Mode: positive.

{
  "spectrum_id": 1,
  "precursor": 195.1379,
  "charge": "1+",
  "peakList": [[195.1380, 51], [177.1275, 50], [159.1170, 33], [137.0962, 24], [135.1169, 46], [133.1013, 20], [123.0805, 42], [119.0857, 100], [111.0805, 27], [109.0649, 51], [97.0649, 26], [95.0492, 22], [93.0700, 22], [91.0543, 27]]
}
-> Ion formula C12H19O2+; adduct and structure open. Observed at 7.0 min.
Assigned peaks: 91.0543 = C7H7+ loss of C5H12O2; 93.0700 = C7H9+ loss of C5H10O2; 95.0492 = C6H7O+ loss of C6H12O; 97.0649 = C6H9O+ loss of C6H10O; 109.0649 = C7H9O+ loss of C5H10O; 111.0805 = C7H11O+ loss of C5H8O; 119.0857 = C9H11+ loss of C3H8O2; 123.0805 = C8H11O+ loss of C4H8O; 133.1013 = C10H13+ loss of C2H6O2; 135.1169 = C10H15+ loss of C2H4O2; 137.0962 = C9H13O+ loss of C3H6O; 159.1170 = C12H15+ loss of 2 H2O; 177.1275 = C12H17O+ loss of H2O; 195.1380 = C12H19O2+ (precursor)

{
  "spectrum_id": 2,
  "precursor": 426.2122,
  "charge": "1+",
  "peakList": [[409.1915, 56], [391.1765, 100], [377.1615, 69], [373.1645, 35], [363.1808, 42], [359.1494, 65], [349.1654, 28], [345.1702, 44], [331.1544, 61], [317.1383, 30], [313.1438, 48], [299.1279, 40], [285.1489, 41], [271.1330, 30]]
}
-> C21H32NO8+; most likely C21H28O8 as [M+NH4]+. No structure assigned. Observed at 7.0 min.
Assigned peaks: 285.1489 = C18H21O3+ loss of C3H11NO5; 299.1279 = C18H19O4+ loss of C3H13NO4; 313.1438 = C19H21O4+ loss of C2H11NO4; 317.1383 = C18H21O5+ loss of C3H11NO3; 331.1544 = C19H23O5+ loss of C2H9NO3; 345.1702 = C20H25O5+ loss of CH7NO3; 349.1654 = C19H25O6+ loss of C2H7NO2; 359.1494 = C20H23O6+ loss of CH9NO2; 363.1808 = C20H27O6+ loss of CH5NO2; 373.1645 = C21H25O6+ loss of 2 H2O + NH3; 391.1765 = C21H27O7+ loss of H2O + NH3

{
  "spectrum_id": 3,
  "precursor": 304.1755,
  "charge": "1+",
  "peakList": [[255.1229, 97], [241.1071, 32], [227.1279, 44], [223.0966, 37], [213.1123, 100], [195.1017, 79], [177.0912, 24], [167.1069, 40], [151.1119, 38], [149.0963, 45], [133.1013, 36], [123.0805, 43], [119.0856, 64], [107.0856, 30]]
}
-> C14H26NO6+; most likely C14H22O6 as [M+NH4]+. No structure assigned. Observed at 7.0 min.
Assigned peaks: 107.0856 = C8H11+ loss of C6H15NO6; 119.0856 = C9H11+ loss of C5H15NO6; 123.0805 = C8H11O+ loss of C6H15NO5; 133.1013 = C10H13+ loss of C4H13NO6; 149.0963 = C10H13O+ loss of C4H13NO5; 151.1119 = C10H15O+ loss of C4H11NO5; 167.1069 = C10H15O2+ loss of C4H11NO4; 177.0912 = C11H13O2+ loss of C3H13NO4; 195.1017 = C11H15O3+ loss of C3H11NO3; 213.1123 = C11H17O4+ loss of C3H9NO2; 223.0966 = C12H15O4+ loss of C2H11NO2; 227.1279 = C12H19O4+ loss of C2H7NO2; 241.1071 = C12H17O5+ loss of C2H9NO; 255.1229 = C13H19O5+ loss of CH7NO

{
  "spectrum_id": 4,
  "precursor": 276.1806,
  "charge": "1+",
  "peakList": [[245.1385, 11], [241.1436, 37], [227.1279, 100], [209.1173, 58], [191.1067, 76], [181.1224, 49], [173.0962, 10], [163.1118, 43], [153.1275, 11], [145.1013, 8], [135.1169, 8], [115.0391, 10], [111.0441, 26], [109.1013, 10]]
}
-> Ion formula C13H26NO5+; adduct and structure open. Observed at 7.0 min.
Assigned peaks: 109.1013 = C8H13+ loss of C5H13NO5; 111.0441 = C6H7O2+ loss of C7H19NO3; 115.0391 = C5H7O3+ loss of C8H19NO2; 135.1169 = C10H15+ loss of C3H11NO5; 145.1013 = C11H13+ loss of C2H13NO5; 153.1275 = C10H17O+ loss of C3H9NO4; 163.1118 = C11H15O+ loss of C2H11NO4; 173.0962 = C12H13O+ loss of CH13NO4; 181.1224 = C11H17O2+ loss of C2H9NO3; 191.1067 = C12H15O2+ loss of CH11NO3; 209.1173 = C12H17O3+ loss of CH9NO2; 227.1279 = C12H19O4+ loss of CH7NO; 241.1436 = C13H21O4+ loss of H2O + NH3; 245.1385 = C12H21O5+ loss of CH5N

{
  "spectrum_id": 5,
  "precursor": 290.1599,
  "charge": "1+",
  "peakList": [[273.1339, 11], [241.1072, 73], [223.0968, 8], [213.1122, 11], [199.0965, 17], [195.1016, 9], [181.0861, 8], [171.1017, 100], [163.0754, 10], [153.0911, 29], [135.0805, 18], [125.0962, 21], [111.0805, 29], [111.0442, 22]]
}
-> Ion formula C13H24NO6+; adduct and structure open. Observed at 7.0 min.
Assigned peaks: 111.0442 = C6H7O2+ loss of C7H17NO4; 111.0805 = C7H11O+ loss of C6H13NO5; 125.0962 = C8H13O+ loss of C5H11NO5; 135.0805 = C9H11O+ loss of C4H13NO5; 153.0911 = C9H13O2+ loss of C4H11NO4; 163.0754 = C10H11O2+ loss of C3H13NO4; 171.1017 = C9H15O3+ loss of C4H9NO3; 181.0861 = C10H13O3+ loss of C3H11NO3; 195.1016 = C11H15O3+ loss of C2H9NO3; 199.0965 = C10H15O4+ loss of C3H9NO2; 213.1122 = C11H17O4+ loss of C2H7NO2; 223.0968 = C12H15O4+ loss of CH9NO2; 241.1072 = C12H17O5+ loss of CH7NO; 273.1339 = C13H21O6+ loss of NH3

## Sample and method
Source given for the study: environmental samples
Method: laboratory 1
Material: algae extract 5% in marine DOM
Extract: PPL solid-phase extraction
Dataset: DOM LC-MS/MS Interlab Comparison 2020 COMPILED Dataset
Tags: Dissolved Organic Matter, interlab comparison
